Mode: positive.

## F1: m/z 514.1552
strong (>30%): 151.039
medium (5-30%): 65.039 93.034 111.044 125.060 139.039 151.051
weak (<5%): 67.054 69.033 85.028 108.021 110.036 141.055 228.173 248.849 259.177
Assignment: Composition C22H28NO13+; not identified further. (p = 0.98). RT = 116 s.
Fragment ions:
- 65.039 C5H5+
- 93.034 C6H5O+
- 111.044 C6H7O2+
- 125.060 C7H9O2+
- 139.039 C7H7O3+
- 151.039 C8H7O3+

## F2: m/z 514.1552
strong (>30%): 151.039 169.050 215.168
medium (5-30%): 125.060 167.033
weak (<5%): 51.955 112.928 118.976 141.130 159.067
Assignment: Composition C22H28NO13+; not identified further. Likely class: Tannins. (p = 0.99). RT = 122 s.
Fragment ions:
- 125.060 C7H9O2+
- 151.039 C8H7O3+
- 167.033 C8H7O4+
- 169.050 C8H9O4+
- 215.168 C15H21N+•

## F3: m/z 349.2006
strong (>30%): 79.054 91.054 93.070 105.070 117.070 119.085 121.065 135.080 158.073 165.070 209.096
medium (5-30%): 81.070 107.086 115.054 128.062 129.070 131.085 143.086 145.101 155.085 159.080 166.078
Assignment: Ion C20H29O5+, likely [M+H]+ of C20H28O5; structure open. (p = 0.98). RT = 199 s.
Fragment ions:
- 79.054 C6H7+
- 81.070 C6H9+
- 91.054 C7H7+
- 93.070 C7H9+
- 105.070 C8H9+
- 107.086 C8H11+
- 115.054 C9H7+
- 117.070 C9H9+
- 119.085 C9H11+
- 121.065 C8H9O+
- 128.062 C10H8+•
- 129.070 C10H9+
- 131.085 C10H11+
- 135.080 C9H11O+
- 143.086 C11H11+
- 145.101 C11H13+
- 155.085 C12H11+
- 158.073 C11H10O+•
- 159.080 C11H11O+
- 165.070 C13H9+
- 166.078 C13H10+•

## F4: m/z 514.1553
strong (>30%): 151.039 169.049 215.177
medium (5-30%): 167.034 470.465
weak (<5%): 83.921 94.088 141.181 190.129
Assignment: Ion C22H28NO13+, likely [M+NH4]+ of C22H24O13; structure open. Likely class: Tannins. (p = 0.96). RT = 119 s.
Chance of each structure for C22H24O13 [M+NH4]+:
- COc1cc(C(=O)Oc2cc(OC3OC(CO)C(O)C(O)C3O)cc(O)c2CC(=O)O)ccc1O (0.12)
- something else (0.88)
Fragment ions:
- 151.039 C8H7O3+
- 167.034 C8H7O4+
- 169.049 C8H9O4+

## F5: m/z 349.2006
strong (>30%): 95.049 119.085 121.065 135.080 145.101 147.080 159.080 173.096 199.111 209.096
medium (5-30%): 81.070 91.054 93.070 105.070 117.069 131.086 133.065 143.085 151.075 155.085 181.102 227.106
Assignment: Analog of prednisolone (CC12C=CC(=O)C=C1CCC1C2C(O)CC2(C)C1CCC2(O)C(=O)CO); mass difference -12.0000, -C. That gives C20H28O5 ([M+H]+). The link is tentative. RT = 203 s.
Fragment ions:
- 81.070 C6H9+
- 91.054 C7H7+
- 93.070 C7H9+
- 95.049 C6H7O+
- 105.070 C8H9+
- 117.069 C9H9+
- 119.085 C9H11+
- 121.065 C8H9O+
- 131.086 C10H11+
- 133.065 C9H9O+
- 135.080 C9H11O+
- 143.085 C11H11+
- 145.101 C11H13+
- 147.080 C10H11O+
- 155.085 C12H11+
- 159.080 C11H11O+
- 173.096 C12H13O+
- 199.111 C14H15O+

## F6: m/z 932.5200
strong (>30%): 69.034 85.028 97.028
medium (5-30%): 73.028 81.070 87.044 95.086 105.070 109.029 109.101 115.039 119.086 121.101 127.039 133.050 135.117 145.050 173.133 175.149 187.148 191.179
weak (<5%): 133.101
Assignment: Ion C46H78NO18+, likely [M+NH4]+ of C46H74O18; structure open. Likely class: Prenol lipids. (p = 0.98). RT = 223 s.
Fragment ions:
- 69.034 C4H5O+
- 73.028 C3H5O2+
- 81.070 C6H9+
- 85.028 C4H5O2+
- 87.044 C4H7O2+
- 95.086 C7H11+
- 97.028 C5H5O2+
- 105.070 C8H9+
- 109.029 C6H5O2+
- 109.101 C8H13+
- 115.039 C5H7O3+
- 119.086 C9H11+
- 121.101 C9H13+
- 127.039 C6H7O3+
- 133.050 C5H9O4+
- 133.101 C10H13+
- 135.117 C10H15+
- 145.050 C6H9O4+
- 173.133 C13H17+
- 175.149 C13H19+
- 187.148 C14H19+
- 191.179 C14H23+

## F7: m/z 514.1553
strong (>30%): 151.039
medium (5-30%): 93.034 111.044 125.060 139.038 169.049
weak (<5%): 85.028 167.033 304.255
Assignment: Ion C22H28NO13+, likely [M+NH4]+ of C22H24O13; structure open. Likely class: Tannins. (p = 0.97). RT = 115 s.
Chance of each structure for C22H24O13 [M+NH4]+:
- COc1cc(C(=O)Oc2cc(OC3OC(CO)C(O)C(O)C3O)cc(O)c2CC(=O)O)ccc1O (0.12)
- something else (0.88)
Fragment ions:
- 93.034 C6H5O+
- 111.044 C6H7O2+
- 125.060 C7H9O2+
- 139.038 C7H7O3+
- 151.039 C8H7O3+
- 169.049 C8H9O4+

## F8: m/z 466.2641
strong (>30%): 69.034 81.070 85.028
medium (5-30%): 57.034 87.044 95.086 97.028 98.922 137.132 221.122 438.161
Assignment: Ion C21H40NO10+, likely [M+NH4]+ of C21H36O10; structure open. Likely class: Prenol lipids. (p = 0.98). RT = 185 s.
Chance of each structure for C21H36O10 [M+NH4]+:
- CC1(C)C2CCC1(C)C(OC1OC(COC3OCC(O)(CO)C3O)C(O)C(O)C1O)C2 (0.35)
- Acuminoside, CC(C)=CCCC(C)=CCOC1OC(COC2OCC(O)(CO)C2O)C(O)C(O)C1O (0.07)
- CC1(C)C2CCC(COC3OC(COC4OCC(O)(CO)C4O)C(O)C(O)C3O)C1C2 (0.04)
- CC1=CCC(CCOC2OC(COC3OCC(O)(CO)C3O)C(O)C(O)C2O)C1(C)C (0.03)
- something else (0.51)
Fragment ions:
- 57.034 C3H5O+
- 69.034 C4H5O+
- 81.070 C6H9+
- 85.028 C4H5O2+
- 87.044 C4H7O2+
- 95.086 C7H11+
- 97.028 C5H5O2+
- 137.132 C10H17+

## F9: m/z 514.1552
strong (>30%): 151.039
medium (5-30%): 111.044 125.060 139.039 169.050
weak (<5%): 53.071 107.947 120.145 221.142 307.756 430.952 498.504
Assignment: Ion C22H28NO13+, likely [M+NH4]+ of C22H24O13; structure open. (p = 0.96). RT = 118 s.
Chance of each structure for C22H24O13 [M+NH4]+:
- COc1cc(C(=O)Oc2cc(OC3OC(CO)C(O)C(O)C3O)cc(O)c2CC(=O)O)ccc1O (0.12)
- something else (0.88)
Fragment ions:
- 111.044 C6H7O2+
- 125.060 C7H9O2+
- 139.039 C7H7O3+
- 151.039 C8H7O3+
- 169.050 C8H9O4+

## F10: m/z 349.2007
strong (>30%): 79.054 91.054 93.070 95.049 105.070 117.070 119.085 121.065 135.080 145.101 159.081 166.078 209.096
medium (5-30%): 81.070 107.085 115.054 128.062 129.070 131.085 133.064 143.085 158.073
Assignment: Ion C20H29O5+, likely [M+H]+ of C20H28O5; structure open. (p = 0.98). RT = 203 s.
Fragment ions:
- 79.054 C6H7+
- 81.070 C6H9+
- 91.054 C7H7+
- 93.070 C7H9+
- 95.049 C6H7O+
- 105.070 C8H9+
- 107.085 C8H11+
- 115.054 C9H7+
- 117.070 C9H9+
- 119.085 C9H11+
- 121.065 C8H9O+
- 128.062 C10H8+•
- 129.070 C10H9+
- 131.085 C10H11+
- 133.064 C9H9O+
- 135.080 C9H11O+
- 143.085 C11H11+
- 145.101 C11H13+
- 158.073 C11H10O+•
- 159.081 C11H11O+
- 166.078 C13H10+•

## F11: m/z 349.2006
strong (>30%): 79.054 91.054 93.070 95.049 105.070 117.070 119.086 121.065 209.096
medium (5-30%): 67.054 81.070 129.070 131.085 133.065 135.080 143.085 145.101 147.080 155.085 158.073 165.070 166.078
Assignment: Ion C20H29O5+, likely [M+H]+ of C20H28O5; structure open. (p = 0.98). RT = 204 s.
Fragment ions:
- 67.054 C5H7+
- 79.054 C6H7+
- 81.070 C6H9+
- 91.054 C7H7+
- 93.070 C7H9+
- 95.049 C6H7O+
- 105.070 C8H9+
- 117.070 C9H9+
- 119.086 C9H11+
- 121.065 C8H9O+
- 129.070 C10H9+
- 131.085 C10H11+
- 133.065 C9H9O+
- 135.080 C9H11O+
- 143.085 C11H11+
- 145.101 C11H13+
- 147.080 C10H11O+
- 155.085 C12H11+
- 158.073 C11H10O+•
- 165.070 C13H9+
- 166.078 C13H10+•

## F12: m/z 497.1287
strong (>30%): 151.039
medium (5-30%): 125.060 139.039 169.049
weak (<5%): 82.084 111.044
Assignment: Composition C22H25O13+; not identified further. Likely class: Tannins. (p = 0.99). RT = 115 s.
Fragment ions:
- 111.044 C6H7O2+
- 125.060 C7H9O2+
- 139.039 C7H7O3+
- 151.039 C8H7O3+
- 169.049 C8H9O4+

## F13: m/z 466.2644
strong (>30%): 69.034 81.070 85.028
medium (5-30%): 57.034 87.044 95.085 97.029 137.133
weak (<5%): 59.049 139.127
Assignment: Ion C21H40NO10+, likely [M+NH4]+ of C21H36O10; structure open. Likely class: Prenol lipids. (p = 0.98). RT = 184 s.
Chance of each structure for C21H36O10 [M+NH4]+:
- CC1(C)C2CCC1(C)C(OC1OC(COC3OCC(O)(CO)C3O)C(O)C(O)C1O)C2 (0.35)
- Acuminoside, CC(C)=CCCC(C)=CCOC1OC(COC2OCC(O)(CO)C2O)C(O)C(O)C1O (0.07)
- CC1(C)C2CCC(COC3OC(COC4OCC(O)(CO)C4O)C(O)C(O)C3O)C1C2 (0.04)
- CC1=CCC(CCOC2OC(COC3OCC(O)(CO)C3O)C(O)C(O)C2O)C1(C)C (0.03)
- something else (0.51)
Fragment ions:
- 57.034 C3H5O+
- 69.034 C4H5O+
- 81.070 C6H9+
- 85.028 C4H5O2+
- 87.044 C4H7O2+
- 95.085 C7H11+
- 97.029 C5H5O2+
- 137.133 C10H17+

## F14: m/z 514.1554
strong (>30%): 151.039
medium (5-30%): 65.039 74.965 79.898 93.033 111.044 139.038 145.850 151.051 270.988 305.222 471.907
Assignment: Ion C22H28NO13+, likely [M+NH4]+ of C22H24O13; structure open. Likely class: Tannins. (p = 0.96). RT = 119 s.
Chance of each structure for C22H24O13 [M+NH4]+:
- COc1cc(C(=O)Oc2cc(OC3OC(CO)C(O)C(O)C3O)cc(O)c2CC(=O)O)ccc1O (0.12)
- something else (0.88)
Fragment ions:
- 65.039 C5H5+
- 93.033 C6H5O+
- 111.044 C6H7O2+
- 139.038 C7H7O3+
- 151.039 C8H7O3+

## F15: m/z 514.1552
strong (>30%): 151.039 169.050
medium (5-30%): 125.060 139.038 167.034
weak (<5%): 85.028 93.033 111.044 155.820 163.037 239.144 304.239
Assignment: Ion C22H28NO13+, likely [M+NH4]+ of C22H24O13; structure open. Likely class: Tannins. (p = 0.99). RT = 116 s.
Chance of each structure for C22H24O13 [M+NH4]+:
- COc1cc(C(=O)Oc2cc(OC3OC(CO)C(O)C(O)C3O)cc(O)c2CC(=O)O)ccc1O (0.12)
- something else (0.88)
Fragment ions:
- 125.060 C7H9O2+
- 139.038 C7H7O3+
- 151.039 C8H7O3+
- 167.034 C8H7O4+
- 169.050 C8H9O4+

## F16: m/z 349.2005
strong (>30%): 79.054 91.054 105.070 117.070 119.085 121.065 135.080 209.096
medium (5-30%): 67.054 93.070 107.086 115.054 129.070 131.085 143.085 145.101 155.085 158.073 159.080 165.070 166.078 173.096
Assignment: Ion C20H29O5+, likely [M+H]+ of C20H28O5; structure open. (p = 0.98). RT = 201 s.
Fragment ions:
- 67.054 C5H7+
- 79.054 C6H7+
- 91.054 C7H7+
- 93.070 C7H9+
- 105.070 C8H9+
- 107.086 C8H11+
- 115.054 C9H7+
- 117.070 C9H9+
- 119.085 C9H11+
- 121.065 C8H9O+
- 129.070 C10H9+
- 131.085 C10H11+
- 135.080 C9H11O+
- 143.085 C11H11+
- 145.101 C11H13+
- 155.085 C12H11+
- 158.073 C11H10O+•
- 159.080 C11H11O+
- 165.070 C13H9+
- 166.078 C13H10+•
- 173.096 C12H13O+

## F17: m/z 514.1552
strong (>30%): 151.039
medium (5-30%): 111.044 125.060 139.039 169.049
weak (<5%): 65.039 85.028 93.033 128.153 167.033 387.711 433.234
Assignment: Ion C22H28NO13+, likely [M+NH4]+ of C22H24O13; structure open. Likely class: Tannins. (p = 0.97). RT = 116 s.
Chance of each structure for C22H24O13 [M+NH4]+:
- COc1cc(C(=O)Oc2cc(OC3OC(CO)C(O)C(O)C3O)cc(O)c2CC(=O)O)ccc1O (0.12)
- something else (0.88)
Fragment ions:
- 111.044 C6H7O2+
- 125.060 C7H9O2+
- 139.039 C7H7O3+
- 151.039 C8H7O3+
- 169.049 C8H9O4+

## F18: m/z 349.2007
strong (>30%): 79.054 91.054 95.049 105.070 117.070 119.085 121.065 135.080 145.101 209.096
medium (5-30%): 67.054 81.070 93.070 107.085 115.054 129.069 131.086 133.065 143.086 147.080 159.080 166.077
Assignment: Ion C20H29O5+, likely [M+H]+ of C20H28O5; structure open. (p = 0.98). RT = 211 s.
Fragment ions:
- 67.054 C5H7+
- 79.054 C6H7+
- 81.070 C6H9+
- 91.054 C7H7+
- 93.070 C7H9+
- 95.049 C6H7O+
- 105.070 C8H9+
- 107.085 C8H11+
- 115.054 C9H7+
- 117.070 C9H9+
- 119.085 C9H11+
- 121.065 C8H9O+
- 129.069 C10H9+
- 131.086 C10H11+
- 133.065 C9H9O+
- 135.080 C9H11O+
- 143.086 C11H11+
- 145.101 C11H13+
- 147.080 C10H11O+
- 159.080 C11H11O+
- 166.077 C13H10+•

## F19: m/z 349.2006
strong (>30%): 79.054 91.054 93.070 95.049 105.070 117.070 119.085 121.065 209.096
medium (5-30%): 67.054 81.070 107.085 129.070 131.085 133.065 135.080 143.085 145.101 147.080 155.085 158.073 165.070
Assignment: Ion C20H29O5+, likely [M+H]+ of C20H28O5; structure open. (p = 0.98). RT = 206 s.
Fragment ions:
- 67.054 C5H7+
- 79.054 C6H7+
- 81.070 C6H9+
- 91.054 C7H7+
- 93.070 C7H9+
- 95.049 C6H7O+
- 105.070 C8H9+
- 107.085 C8H11+
- 117.070 C9H9+
- 119.085 C9H11+
- 121.065 C8H9O+
- 129.070 C10H9+
- 131.085 C10H11+
- 133.065 C9H9O+
- 135.080 C9H11O+
- 143.085 C11H11+
- 145.101 C11H13+
- 147.080 C10H11O+
- 155.085 C12H11+
- 158.073 C11H10O+•
- 165.070 C13H9+

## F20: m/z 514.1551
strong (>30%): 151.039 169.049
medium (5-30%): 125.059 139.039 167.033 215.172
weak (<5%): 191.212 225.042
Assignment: Composition C22H28NO13+; not identified further. Likely class: Tannins. (p = 0.99). RT = 118 s.
Fragment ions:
- 125.059 C7H9O2+
- 139.039 C7H7O3+
- 151.039 C8H7O3+
- 167.033 C8H7O4+
- 169.049 C8H9O4+

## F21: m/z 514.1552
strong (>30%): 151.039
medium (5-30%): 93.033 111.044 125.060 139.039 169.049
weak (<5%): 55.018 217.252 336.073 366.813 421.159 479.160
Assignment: Ion C22H28NO13+, likely [M+NH4]+ of C22H24O13; structure open. Likely class: Tannins. (p = 0.95). RT = 119 s.
Chance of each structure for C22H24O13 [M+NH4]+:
- COc1cc(C(=O)Oc2cc(OC3OC(CO)C(O)C(O)C3O)cc(O)c2CC(=O)O)ccc1O (0.12)
- something else (0.88)
Fragment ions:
- 93.033 C6H5O+
- 111.044 C6H7O2+
- 125.060 C7H9O2+
- 139.039 C7H7O3+
- 151.039 C8H7O3+
- 169.049 C8H9O4+

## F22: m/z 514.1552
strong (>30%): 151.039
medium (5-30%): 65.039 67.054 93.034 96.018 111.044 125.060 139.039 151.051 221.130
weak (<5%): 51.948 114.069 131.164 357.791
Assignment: Ion C22H28NO13+, likely [M+NH4]+ of C22H24O13; structure open. (p = 0.97). RT = 118 s.
Chance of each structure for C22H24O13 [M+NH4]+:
- COc1cc(C(=O)Oc2cc(OC3OC(CO)C(O)C(O)C3O)cc(O)c2CC(=O)O)ccc1O (0.13)
- something else (0.87)
Fragment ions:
- 65.039 C5H5+
- 67.054 C5H7+
- 93.034 C6H5O+
- 111.044 C6H7O2+
- 125.060 C7H9O2+
- 139.039 C7H7O3+
- 151.039 C8H7O3+

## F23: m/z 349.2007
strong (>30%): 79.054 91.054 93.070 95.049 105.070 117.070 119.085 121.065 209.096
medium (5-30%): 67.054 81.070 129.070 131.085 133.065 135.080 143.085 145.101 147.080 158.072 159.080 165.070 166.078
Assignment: Ion C20H29O5+, likely [M+H]+ of C20H28O5; structure open. (p = 0.98). RT = 209 s.
Fragment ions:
- 67.054 C5H7+
- 79.054 C6H7+
- 81.070 C6H9+
- 91.054 C7H7+
- 93.070 C7H9+
- 95.049 C6H7O+
- 105.070 C8H9+
- 117.070 C9H9+
- 119.085 C9H11+
- 121.065 C8H9O+
- 129.070 C10H9+
- 131.085 C10H11+
- 133.065 C9H9O+
- 135.080 C9H11O+
- 143.085 C11H11+
- 145.101 C11H13+
- 147.080 C10H11O+
- 158.072 C11H10O+•
- 159.080 C11H11O+
- 165.070 C13H9+
- 166.078 C13H10+•

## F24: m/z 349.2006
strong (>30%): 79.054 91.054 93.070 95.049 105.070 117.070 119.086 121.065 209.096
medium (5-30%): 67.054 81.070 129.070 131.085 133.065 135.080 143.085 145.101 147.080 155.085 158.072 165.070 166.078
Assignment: Ion C20H29O5+, likely [M+H]+ of C20H28O5; structure open. (p = 0.98). RT = 208 s.
Fragment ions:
- 67.054 C5H7+
- 79.054 C6H7+
- 81.070 C6H9+
- 91.054 C7H7+
- 93.070 C7H9+
- 95.049 C6H7O+
- 105.070 C8H9+
- 117.070 C9H9+
- 119.086 C9H11+
- 121.065 C8H9O+
- 129.070 C10H9+
- 131.085 C10H11+
- 133.065 C9H9O+
- 135.080 C9H11O+
- 143.085 C11H11+
- 145.101 C11H13+
- 147.080 C10H11O+
- 155.085 C12H11+
- 158.072 C11H10O+•
- 165.070 C13H9+
- 166.078 C13H10+•

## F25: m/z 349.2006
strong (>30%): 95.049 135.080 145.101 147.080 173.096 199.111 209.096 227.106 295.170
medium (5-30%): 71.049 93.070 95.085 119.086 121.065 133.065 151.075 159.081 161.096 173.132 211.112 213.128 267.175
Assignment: Ion C20H29O5+, likely [M+H]+ of C20H28O5; structure open. (p = 0.93). RT = 212 s.
Fragment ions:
- 71.049 C4H7O+
- 93.070 C7H9+
- 95.049 C6H7O+
- 95.085 C7H11+
- 119.086 C9H11+
- 121.065 C8H9O+
- 133.065 C9H9O+
- 135.080 C9H11O+
- 145.101 C11H13+
- 147.080 C10H11O+
- 151.075 C9H11O2+
- 159.081 C11H11O+
- 161.096 C11H13O+
- 173.096 C12H13O+
- 173.132 C13H17+
- 199.111 C14H15O+
- 213.128 C15H17O+
- 295.170 C20H23O2+ (loss of 3 H2O)

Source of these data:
Preparation in this study: LC-accurate mass MS/MS in positive ESI mode with a PFP column; mixtures of compound standards.
Method: positive ESI, PFP column
Run type: standard
Material: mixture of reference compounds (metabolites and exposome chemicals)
Study: 2022 CASMI Contest - Raw Data
